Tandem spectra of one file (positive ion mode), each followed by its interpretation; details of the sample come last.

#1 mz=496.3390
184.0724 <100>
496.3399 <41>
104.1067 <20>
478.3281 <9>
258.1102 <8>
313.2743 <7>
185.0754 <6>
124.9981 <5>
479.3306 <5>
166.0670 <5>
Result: Lipid: LPC 16:0 (C24H50NO7P, [M+H]+). RT 5.8 min.
Peaks:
104.1067 = C5H14NO+
184.0724 = C5H15NO4P+
313.2743 = C19H37O3+
478.3281 = C24H49NO6P+
496.3399 = C24H51NO7P+ (precursor)

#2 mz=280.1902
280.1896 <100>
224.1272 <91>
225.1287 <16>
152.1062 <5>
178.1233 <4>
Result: Likely formula C16H25NO3 ([M+H]+, ion C16H26NO3+). (p = 0.97). RT 5.8 min.
Peaks:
152.1062 = C9H14NO+
178.1233 = C11H16NO+
224.1272 = C12H18NO3+
280.1896 = C16H26NO3+ (precursor)

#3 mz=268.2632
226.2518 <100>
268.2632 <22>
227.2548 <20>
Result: The ion is C17H34NO+. (p = 0.98). RT 6.9 min.
Peaks:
226.2518 = C15H32N+
268.2632 = C17H34NO+ (precursor)
Ranked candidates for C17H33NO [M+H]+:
CCCCC=CCCCCCCCCCNC(C)=O (in silico), p=0.10
other, p=0.90

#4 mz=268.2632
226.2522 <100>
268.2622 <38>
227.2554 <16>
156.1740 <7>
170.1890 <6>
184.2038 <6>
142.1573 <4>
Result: The ion is C17H34NO+. (p = 0.98). RT 6.9 min.
Peaks:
156.1740 = C10H22N+
170.1890 = C11H24N+
226.2522 = C15H32N+
268.2622 = C17H34NO+ (precursor)
Ranked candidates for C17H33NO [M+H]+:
CCCCC=CCCCCCCCCCNC(C)=O (in silico), p=0.10
other, p=0.90

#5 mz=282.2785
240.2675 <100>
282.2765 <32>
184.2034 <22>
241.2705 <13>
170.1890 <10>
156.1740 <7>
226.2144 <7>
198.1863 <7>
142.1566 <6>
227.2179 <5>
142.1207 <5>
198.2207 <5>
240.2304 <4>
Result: The ion is C18H36NO+. (p = 1.00). RT 7.1 min.
Peaks:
156.1740 = C10H22N+
170.1890 = C11H24N+
198.1863 = C12H24NO+
198.2207 = C13H28N+
240.2304 = C15H30NO+
240.2675 = C16H34N+
282.2765 = C18H36NO+ (precursor)
Ranked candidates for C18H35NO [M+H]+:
CCCCCCC=CCCCCCCCCNC(C)=O (in silico), p=0.16
other, p=0.84

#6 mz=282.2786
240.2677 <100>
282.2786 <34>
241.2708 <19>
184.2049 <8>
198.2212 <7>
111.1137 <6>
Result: The ion is C18H36NO+. (p = 1.00). RT 7.1 min.
Peaks:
184.2049 = C12H26N+
198.2212 = C13H28N+
240.2677 = C16H34N+
282.2786 = C18H36NO+ (precursor)
Ranked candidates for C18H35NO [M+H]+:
CCCCCCC=CCCCCCCCCNC(C)=O (in silico), p=0.16
other, p=0.84

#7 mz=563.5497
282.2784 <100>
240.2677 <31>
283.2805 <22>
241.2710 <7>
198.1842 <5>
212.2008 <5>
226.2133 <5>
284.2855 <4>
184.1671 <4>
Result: The ion is C36H71N2O2+. (p = 0.98). RT 7.3 min.
Peaks:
198.1842 = C12H24NO+
212.2008 = C13H26NO+
240.2677 = C16H34N+
282.2784 = C18H36NO+

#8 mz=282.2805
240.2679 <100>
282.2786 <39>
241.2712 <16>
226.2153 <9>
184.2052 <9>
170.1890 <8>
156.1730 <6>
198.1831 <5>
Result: The ion is C18H36NO+. (p = 1.00). RT 7.3 min.
Peaks:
170.1890 = C11H24N+
184.2052 = C12H26N+
226.2153 = C14H28NO+
240.2679 = C16H34N+
282.2786 = C18H36NO+ (precursor)
Ranked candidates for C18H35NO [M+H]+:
CCCCCCC=CCCCCCCCCNC(C)=O (in silico), p=0.16
other, p=0.84

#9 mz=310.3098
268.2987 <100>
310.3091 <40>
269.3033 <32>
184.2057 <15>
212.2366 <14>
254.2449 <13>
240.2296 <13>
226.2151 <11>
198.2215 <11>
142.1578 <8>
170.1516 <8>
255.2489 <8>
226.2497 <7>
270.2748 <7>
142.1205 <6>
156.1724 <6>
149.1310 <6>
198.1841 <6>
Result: The ion is C20H40NO+. (p = 0.91). RT 8.0 min.
Peaks:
142.1578 = C9H20N+
184.2057 = C12H26N+
198.1841 = C12H24NO+
198.2215 = C13H28N+
212.2366 = C14H30N+
226.2151 = C14H28NO+
268.2987 = C18H38N+
310.3091 = C20H40NO+ (precursor)

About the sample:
Organism or sample type: Capsicum annuum
Acquired on: maXis
Preparation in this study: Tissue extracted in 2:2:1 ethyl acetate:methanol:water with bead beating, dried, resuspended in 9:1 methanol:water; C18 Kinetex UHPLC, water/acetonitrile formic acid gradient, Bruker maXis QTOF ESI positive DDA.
Method: maXis QTOF, C18, positive mode
Material: dry fruit
Title: 3D Nightshade MaXis
Keywords: Plant, Metabolomics, Untargeted Metabolomics, Nightshade
Repository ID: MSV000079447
